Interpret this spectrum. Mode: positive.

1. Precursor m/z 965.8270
ions = {59.064: 0.04, 83.061: (0.01, "C4H7N2+"), 108.084: 0.01, 109.079: 0.01, 116.108: (0.01, "C6H14NO+"), 134.129: 0.02, 601.503: (0.02, "C38H67NO4+•"), 603.552: 0.02, 880.709: 0.03, 880.745: (0.14, "C56H98NO6+ loss of C5H11N"), 880.803: (0.02, "C57H104N2O4+•"), 905.782: (0.02, "C59H103NO5+•"), 929.759: 0.02, 965.821: (1.00, "precursor")}
Result: Ion formula C61H109N2O6+; adduct and structure open. This ion alone may not settle the call. RT = 626 s

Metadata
Organism: Mus musculus
Strain: BL6 (C57BL/6J)
Time: 36 weeks of age
Treatment: high-fat diet (54% kcal lard)
Genotype: db/+ heterozygote
Method: QTOF positive mode
Material: sciatic nerve
Study: Metabolomics Workbench ST000780 - GNPS - High fat diet and sciatic nerves functions
Keywords: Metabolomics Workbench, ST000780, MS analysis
